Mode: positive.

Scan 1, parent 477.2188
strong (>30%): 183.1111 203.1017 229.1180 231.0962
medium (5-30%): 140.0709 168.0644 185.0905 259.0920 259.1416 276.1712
Fragment formulas: 259.1416 C15H19N2O2+, 231.0962 C9H15N2O5+, 229.1180 C10H17N2O4+, 203.1017 C8H15N2O4+, 185.0905 C8H13N2O3+, 183.1111 C9H15N2O2+. Likely formula C19H32N4O10 ([M+H]+, ion C19H33N4O10+). RT 163 s.
Chance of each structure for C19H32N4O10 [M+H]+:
- CC(C)C(NC(=O)C(CCC(=O)O)NC(=O)C(CCC(=O)O)NC(=O)C(N)C(C)O)C(=O)O (in silico), p=0.14
- none of these, p=0.86

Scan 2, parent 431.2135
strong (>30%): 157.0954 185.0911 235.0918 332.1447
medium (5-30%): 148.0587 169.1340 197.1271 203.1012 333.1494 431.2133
Peaks explained: 235.0918 C8H15N2O6+, 203.1012 C8H15N2O4+, 197.1271 C10H17N2O2+, 185.0911 C8H13N2O3+, 157.0954 C7H13N2O2+, 148.0587 C5H10NO4+. Likely formula C18H30N4O8 ([M+H]+, ion C18H31N4O8+). RT 111 s.
Chance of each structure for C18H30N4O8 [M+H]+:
- CC(C)C(N)C(=O)N1CCCC1C(=O)NC(CO)C(=O)NC(CCC(=O)O)C(=O)O (in silico), p=0.19
- none of these, p=0.81

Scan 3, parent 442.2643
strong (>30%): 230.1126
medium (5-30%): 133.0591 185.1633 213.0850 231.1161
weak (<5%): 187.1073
Likely formula C20H35N5O6 ([M+H]+, ion C20H36N5O6+). RT 191 s.
Chance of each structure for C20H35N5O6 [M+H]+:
- CCC(C)C(N)C(=O)NC(C(=O)N1CCCC1C(=O)NC(CC(N)=O)C(=O)O)C(C)C (in silico), p=0.10
- CC(C)CC(N)C(=O)NC(C(=O)N1CCCC1C(=O)NC(CC(N)=O)C(=O)O)C(C)C (in silico), p=0.07
- none of these, p=0.83

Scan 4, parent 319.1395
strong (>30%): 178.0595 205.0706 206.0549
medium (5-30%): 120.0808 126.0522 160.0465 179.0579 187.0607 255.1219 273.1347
Peaks explained: 273.1347 C14H17N4O2+, 206.0549 C9H8N3O3+, 205.0706 C9H9N4O2+, 178.0595 C8H8N3O2+. Likely formula C15H18N4O4 ([M+H]+, ion C15H19N4O4+). RT 380 s.

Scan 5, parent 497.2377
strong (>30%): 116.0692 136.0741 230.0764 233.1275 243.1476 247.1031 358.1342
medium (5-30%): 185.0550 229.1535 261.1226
No confident match or formula. RT 310 s.

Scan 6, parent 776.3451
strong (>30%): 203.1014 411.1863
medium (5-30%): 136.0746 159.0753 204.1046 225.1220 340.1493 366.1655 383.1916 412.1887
Peaks explained: 159.0753 C6H11N2O3+, 136.0746 C8H10NO+. Likely formula C35H49N7O13 ([M+H]+, ion C35H50N7O13+). Likely class: Polypeptides. RT 414 s.
Chance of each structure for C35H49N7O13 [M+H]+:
- CC(C)CC(NC(=O)C1CCC(=O)N1)C(=O)NC(CC(=O)O)C(=O)NC(C)C(=O)NC(Cc1ccc(O)cc1)C(=O)N1CCCC1C(=O)NC(CO)C(=O)O (in silico), p=0.10
- none of these, p=0.90

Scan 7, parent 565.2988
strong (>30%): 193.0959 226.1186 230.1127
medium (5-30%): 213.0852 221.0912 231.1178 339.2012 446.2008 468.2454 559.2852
Unknown. RT 429 s.

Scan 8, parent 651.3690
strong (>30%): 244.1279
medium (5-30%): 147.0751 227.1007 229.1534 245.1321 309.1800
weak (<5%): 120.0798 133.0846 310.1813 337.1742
Main product ions: 244.1279 C10H18N3O4+, 229.1534 C11H21N2O3+, 147.0751 C5H11N2O3+. Composition C31H51N6O9+; not identified further. RT 405 s.

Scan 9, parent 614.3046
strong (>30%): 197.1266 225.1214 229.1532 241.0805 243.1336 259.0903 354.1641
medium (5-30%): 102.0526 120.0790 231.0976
Main product ions: 243.1336 C11H19N2O4+, 197.1266 C10H17N2O2+. Composition C27H44N5O11+; not identified further. RT 363 s.

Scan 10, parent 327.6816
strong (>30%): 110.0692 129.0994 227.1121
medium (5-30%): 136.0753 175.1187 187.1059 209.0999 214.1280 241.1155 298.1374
No confident match or formula. RT 97 s.

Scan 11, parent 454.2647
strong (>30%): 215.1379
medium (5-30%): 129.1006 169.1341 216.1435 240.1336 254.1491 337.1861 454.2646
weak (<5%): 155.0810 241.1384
Main product ions: 337.1861 C16H25N4O4+, 215.1379 C10H19N2O3+, 155.0810 C7H11N2O2+, 129.1006 C6H13N2O+. Likely formula C21H35N5O6 ([M+H]+, ion C21H36N5O6+). RT 180 s.
Chance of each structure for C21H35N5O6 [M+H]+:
- CC(C)C(NC(=O)C1CCCN1C(=O)C(CCCCN)NC(=O)C1CCC(=O)N1)C(=O)O (in silico), p=0.22
- none of these, p=0.78

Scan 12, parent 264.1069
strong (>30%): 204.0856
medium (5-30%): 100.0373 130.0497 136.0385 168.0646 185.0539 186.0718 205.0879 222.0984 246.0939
Peaks explained: 204.0856 C8H14NO5+, 168.0646 C8H10NO3+. Likely formula C10H17NO7 ([M+H]+, ion C10H18NO7+). RT 84 s.

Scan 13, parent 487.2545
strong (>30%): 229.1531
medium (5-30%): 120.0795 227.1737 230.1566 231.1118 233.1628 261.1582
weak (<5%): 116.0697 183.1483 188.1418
Fragment formulas: 261.1582 C15H21N2O2+, 231.1118 C13H15N2O2+, 229.1531 C11H21N2O3+, 120.0795 C8H10N+. Composition C25H35N4O6+; not identified further. RT 354 s.

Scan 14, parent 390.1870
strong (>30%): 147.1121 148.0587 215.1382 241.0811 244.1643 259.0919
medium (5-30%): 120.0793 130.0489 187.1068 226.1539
Assigned ions: 244.1643 C11H22N3O3+, 215.1382 C10H19N2O3+. Likely formula C16H27N3O8 ([M+H]+, ion C16H28N3O8+). RT 132 s.
Chance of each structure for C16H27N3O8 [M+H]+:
- Leu-Glu-Glu, CC(C)CC(N)C(=O)NC(CCC(=O)O)C(=O)NC(CCC(=O)O)C(=O)O, p=0.14
- Ile-Glu-Glu, CCC(C)C(N)C(=O)NC(CCC(=O)O)C(=O)NC(CCC(=O)O)C(=O)O, p=0.10
- none of these, p=0.76

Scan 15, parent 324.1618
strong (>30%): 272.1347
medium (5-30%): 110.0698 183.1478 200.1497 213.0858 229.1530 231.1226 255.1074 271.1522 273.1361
Unassigned. RT 194 s.

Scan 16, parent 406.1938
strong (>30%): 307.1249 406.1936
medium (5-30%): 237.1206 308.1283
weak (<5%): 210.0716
Likely formula C18H29N3O6 ([M+Na]+, ion C18H29N3NaO6+). RT 386 s.

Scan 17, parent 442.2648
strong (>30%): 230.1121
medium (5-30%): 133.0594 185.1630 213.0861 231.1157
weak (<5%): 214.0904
Peaks explained: 230.1121 C9H16N3O4+, 213.0861 C9H13N2O4+. Likely formula C20H35N5O6 ([M+H]+, ion C20H36N5O6+). RT 193 s.
Chance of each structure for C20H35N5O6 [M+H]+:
- CCC(C)C(N)C(=O)NC(C(=O)N1CCCC1C(=O)NC(CC(N)=O)C(=O)O)C(C)C (in silico), p=0.10
- CC(C)CC(N)C(=O)NC(C(=O)N1CCCC1C(=O)NC(CC(N)=O)C(=O)O)C(C)C (in silico), p=0.07
- none of these, p=0.83

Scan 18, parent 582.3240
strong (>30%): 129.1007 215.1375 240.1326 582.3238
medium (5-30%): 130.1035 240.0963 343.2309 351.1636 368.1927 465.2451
Peaks explained: 368.1927 C16H26N5O5+, 351.1636 C16H23N4O5+, 343.2309 C16H31N4O4+, 240.1326 C11H18N3O3+, 215.1375 C10H19N2O3+, 129.1007 C6H13N2O+. Likely formula C26H43N7O8 ([M+H]+, ion C26H44N7O8+). RT 177 s.
Chance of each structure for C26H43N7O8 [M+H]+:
- CC(C)C(NC(=O)C1CCCN1C(=O)C(CCCCN)NC(=O)C(CCC(N)=O)NC(=O)C1CCC(=O)N1)C(=O)O (in silico), p=0.17
- none of these, p=0.83

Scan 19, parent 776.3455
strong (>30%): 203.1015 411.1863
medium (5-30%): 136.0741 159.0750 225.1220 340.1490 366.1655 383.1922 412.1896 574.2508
Fragment formulas: 159.0750 C6H11N2O3+, 136.0741 C8H10NO+. Likely formula C35H49N7O13 ([M+H]+, ion C35H50N7O13+). Likely class: Polypeptides. RT 418 s.
Chance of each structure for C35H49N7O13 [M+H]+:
- CC(C)CC(NC(=O)C1CCC(=O)N1)C(=O)NC(CC(=O)O)C(=O)NC(C)C(=O)NC(Cc1ccc(O)cc1)C(=O)N1CCCC1C(=O)NC(CO)C(=O)O (in silico), p=0.10
- none of these, p=0.90

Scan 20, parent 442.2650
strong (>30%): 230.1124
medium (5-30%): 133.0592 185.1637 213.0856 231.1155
Assigned ions: 230.1124 C9H16N3O4+, 213.0856 C9H13N2O4+, 185.1637 C10H21N2O+, 133.0592 C4H9N2O3+. Likely formula C20H35N5O6 ([M+H]+, ion C20H36N5O6+). RT 197 s.
Chance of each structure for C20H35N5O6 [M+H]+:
- CCC(C)C(N)C(=O)NC(C(=O)N1CCCC1C(=O)NC(CC(N)=O)C(=O)O)C(C)C (in silico), p=0.10
- CC(C)CC(N)C(=O)NC(C(=O)N1CCCC1C(=O)NC(CC(N)=O)C(=O)O)C(C)C (in silico), p=0.07
- none of these, p=0.83

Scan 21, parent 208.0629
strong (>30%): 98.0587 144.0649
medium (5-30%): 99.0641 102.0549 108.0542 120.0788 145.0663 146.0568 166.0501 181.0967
Main product ions: 144.0649 C6H10NO3+, 102.0549 C4H8NO2+, 98.0587 C5H8NO+. Likely formula C7H13NO4S ([M+H]+, ion C7H14NO4S+). Likely class: Carboxylic acids and derivatives. RT 154 s.
Chance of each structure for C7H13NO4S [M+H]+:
- N-Acetylmethionine sulfoxide, CC(=O)NC(CCS(C)=O)C(=O)O, p=0.40
- none of these, p=0.60

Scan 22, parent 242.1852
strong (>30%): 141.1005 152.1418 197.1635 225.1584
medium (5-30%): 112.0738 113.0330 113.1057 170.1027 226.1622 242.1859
Fragment formulas: 225.1584 C12H21N2O2+, 197.1635 C11H21N2O+, 141.1005 C7H13N2O+. Likely formula C12H23N3O2 ([M+H]+, ion C12H24N3O2+). RT 141 s.
Chance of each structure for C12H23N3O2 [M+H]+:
- 3-(4-aminobutyl)-6-(2-methylpropyl)piperazine-2,5-dione, CC(C)CC1NC(=O)C(CCCCN)NC1=O, p=0.25
- 3-(4-aminobutyl)-6-[(2S)-butan-2-yl]piperazine-2,5-dione, CCC(C)C1NC(=O)C(CCCCN)NC1=O (in silico), p=0.06
- none of these, p=0.69

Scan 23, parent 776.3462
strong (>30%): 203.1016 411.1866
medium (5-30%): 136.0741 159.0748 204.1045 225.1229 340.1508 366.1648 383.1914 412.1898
Assigned ions: 159.0748 C6H11N2O3+, 136.0741 C8H10NO+. Likely formula C35H49N7O13 ([M+H]+, ion C35H50N7O13+). Likely class: Polypeptides. RT 413 s.
Chance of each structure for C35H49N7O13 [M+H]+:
- CC(C)CC(NC(=O)C1CCC(=O)N1)C(=O)NC(CC(=O)O)C(=O)NC(C)C(=O)NC(Cc1ccc(O)cc1)C(=O)N1CCCC1C(=O)NC(CO)C(=O)O (in silico), p=0.10
- none of these, p=0.90

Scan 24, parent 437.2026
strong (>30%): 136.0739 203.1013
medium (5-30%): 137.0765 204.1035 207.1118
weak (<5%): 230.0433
Peaks explained: 207.1118 C11H15N2O2+, 203.1013 C8H15N2O4+, 136.0739 C8H10NO+. Likely formula C20H28N4O7 ([M+H]+, ion C20H29N4O7+). RT 157 s.
Chance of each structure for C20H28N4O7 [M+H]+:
- CC(N)C(=O)NC(Cc1ccc(O)cc1)C(=O)N1CCCC1C(=O)NC(CO)C(=O)O (in silico), p=0.21
- none of these, p=0.79

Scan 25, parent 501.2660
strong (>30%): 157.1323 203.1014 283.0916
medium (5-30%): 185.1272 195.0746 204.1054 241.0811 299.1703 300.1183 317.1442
Main product ions: 317.1442 C12H21N4O6+, 283.0916 C12H15N2O6+, 185.1272 C9H17N2O2+, 157.1323 C8H17N2O+. Likely formula C21H36N6O8 ([M+H]+, ion C21H37N6O8+). Likely class: Polypeptides. RT 149 s.
Chance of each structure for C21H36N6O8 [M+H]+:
- CC(C)CC(NC(=O)C(C)N)C(=O)NC(CC(N)=O)C(=O)N1CCCC1C(=O)NC(CO)C(=O)O (in silico), p=0.07
- CCC(C)C(NC(=O)C(C)N)C(=O)NC(CC(N)=O)C(=O)N1CCCC1C(=O)NC(CO)C(=O)O (in silico), p=0.04
- none of these, p=0.89

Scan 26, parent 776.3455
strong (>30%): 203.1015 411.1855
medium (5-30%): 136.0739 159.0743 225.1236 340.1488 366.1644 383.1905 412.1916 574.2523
Main product ions: 159.0743 C6H11N2O3+, 136.0739 C8H10NO+. Likely formula C35H49N7O13 ([M+H]+, ion C35H50N7O13+). RT 412 s.
Chance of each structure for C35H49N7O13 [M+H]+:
- CC(C)CC(NC(=O)C1CCC(=O)N1)C(=O)NC(CC(=O)O)C(=O)NC(C)C(=O)NC(Cc1ccc(O)cc1)C(=O)N1CCCC1C(=O)NC(CO)C(=O)O (in silico), p=0.10
- none of these, p=0.90

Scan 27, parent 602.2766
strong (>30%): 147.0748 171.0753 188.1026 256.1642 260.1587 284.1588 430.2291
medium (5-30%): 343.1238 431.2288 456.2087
Likely formula C24H39N7O11 ([M+H]+, ion C24H40N7O11+). RT 182 s.

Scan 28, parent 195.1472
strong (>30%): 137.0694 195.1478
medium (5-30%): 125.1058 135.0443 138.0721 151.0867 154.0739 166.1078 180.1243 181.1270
Assigned ions: 151.0867 C8H11N2O+, 137.0694 C7H9N2O+, 125.1058 C7H13N2+. Composition C11H19N2O+; not identified further. RT 398 s.

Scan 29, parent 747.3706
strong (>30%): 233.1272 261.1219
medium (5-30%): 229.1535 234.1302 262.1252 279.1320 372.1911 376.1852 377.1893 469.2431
Assigned ions: 261.1219 C14H17N2O3+, 233.1272 C13H17N2O2+, 229.1535 C11H21N2O3+. Likely formula C39H50N6O9 ([M+H]+, ion C39H51N6O9+). RT 355 s.

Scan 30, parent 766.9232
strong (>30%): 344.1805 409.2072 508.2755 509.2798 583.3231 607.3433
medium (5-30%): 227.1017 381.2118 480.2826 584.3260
No confident match or formula. RT 367 s.

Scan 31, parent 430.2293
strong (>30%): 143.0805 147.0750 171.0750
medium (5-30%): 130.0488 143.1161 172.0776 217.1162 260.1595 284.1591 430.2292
Assigned ions: 171.0750 C7H11N2O3+, 143.0805 C6H11N2O2+. Likely formula C18H31N5O7 ([M+H]+, ion C18H32N5O7+). RT 145 s.

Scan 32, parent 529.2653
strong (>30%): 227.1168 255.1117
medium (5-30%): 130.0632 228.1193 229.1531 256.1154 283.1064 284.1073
Composition C27H37N4O7+; not identified further. This ion alone may not settle the call. RT 389 s.

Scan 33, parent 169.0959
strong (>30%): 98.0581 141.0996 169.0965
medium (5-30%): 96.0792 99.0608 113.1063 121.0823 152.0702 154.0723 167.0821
Fragments: 152.0702 C8H10NO2+, 141.0996 C7H13N2O+, 113.1063 C6H13N2+, 98.0581 C5H8NO+, 96.0792 C6H10N+. Composition C8H13N2O2+; not identified further. RT 185 s.

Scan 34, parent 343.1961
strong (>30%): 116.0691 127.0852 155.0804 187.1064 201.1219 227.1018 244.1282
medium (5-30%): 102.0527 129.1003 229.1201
Assigned ions: 244.1282 C10H18N3O4+, 227.1018 C10H15N2O4+, 201.1219 C9H17N2O3+, 187.1064 C8H15N2O3+, 155.0804 C7H11N2O2+, 116.0691 C5H10NO2+. Likely formula C15H26N4O5 ([M+H]+, ion C15H27N4O5+). RT 127 s.
Chance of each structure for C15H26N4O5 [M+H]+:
- CC(NC(=O)C1CCCN1C(=O)CNC(=O)C(N)C(C)C)C(=O)O (in silico), p=0.12
- none of these, p=0.88

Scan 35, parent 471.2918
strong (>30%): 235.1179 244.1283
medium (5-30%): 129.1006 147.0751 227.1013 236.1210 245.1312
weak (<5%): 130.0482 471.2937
Main product ions: 244.1283 C10H18N3O4+, 235.1179 C11H15N4O2+. Composition C21H39N6O6+; not identified further. RT 71 s.

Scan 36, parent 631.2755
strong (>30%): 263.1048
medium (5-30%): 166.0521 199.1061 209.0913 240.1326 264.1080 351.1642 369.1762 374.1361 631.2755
Likely formula C26H42N6O10S ([M+H]+, ion C26H43N6O10S+). RT 109 s.
Chance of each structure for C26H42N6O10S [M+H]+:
- CS(=O)CCC(NC(=O)C1CCCN1C(=O)C(CCC(=O)O)NC(=O)C(CCCCN)NC(=O)C1CCC(=O)N1)C(=O)O (in silico), p=0.23
- none of these, p=0.77

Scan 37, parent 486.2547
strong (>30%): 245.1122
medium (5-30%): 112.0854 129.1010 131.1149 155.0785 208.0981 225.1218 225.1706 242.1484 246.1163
Likely formula C21H35N5O8 ([M+H]+, ion C21H36N5O8+). RT 167 s.
Chance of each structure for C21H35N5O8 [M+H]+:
- CC(C)CC(N)C(=O)NC(CCC(N)=O)C(=O)N1CCCC1C(=O)NC(CCC(=O)O)C(=O)O (in silico), p=0.10
- CCC(C)C(N)C(=O)NC(CCC(N)=O)C(=O)N1CCCC1C(=O)NC(CCC(=O)O)C(=O)O (in silico), p=0.07
- none of these, p=0.83

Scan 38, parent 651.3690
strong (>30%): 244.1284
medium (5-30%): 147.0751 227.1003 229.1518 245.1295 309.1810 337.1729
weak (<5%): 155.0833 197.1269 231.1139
Assigned ions: 244.1284 C10H18N3O4+, 229.1518 C11H21N2O3+, 155.0833 C12H11+, 147.0751 C5H11N2O3+. Composition C31H51N6O9+; not identified further. RT 404 s.

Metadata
Organism or sample type: Staphylococcus aureus
MS platform: maXis
Study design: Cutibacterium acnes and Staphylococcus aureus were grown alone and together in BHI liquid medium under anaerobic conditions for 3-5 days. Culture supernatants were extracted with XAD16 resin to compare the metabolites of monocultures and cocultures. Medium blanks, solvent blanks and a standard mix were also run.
Material: culture supernatant XAD16 extract
Setting: anaerobic culture
Treatment: monoculture
Medium: BHI liquid medium
Strain: JE2
Method: C18 reversed phase, ESI positive, maXis Q-TOF
Project: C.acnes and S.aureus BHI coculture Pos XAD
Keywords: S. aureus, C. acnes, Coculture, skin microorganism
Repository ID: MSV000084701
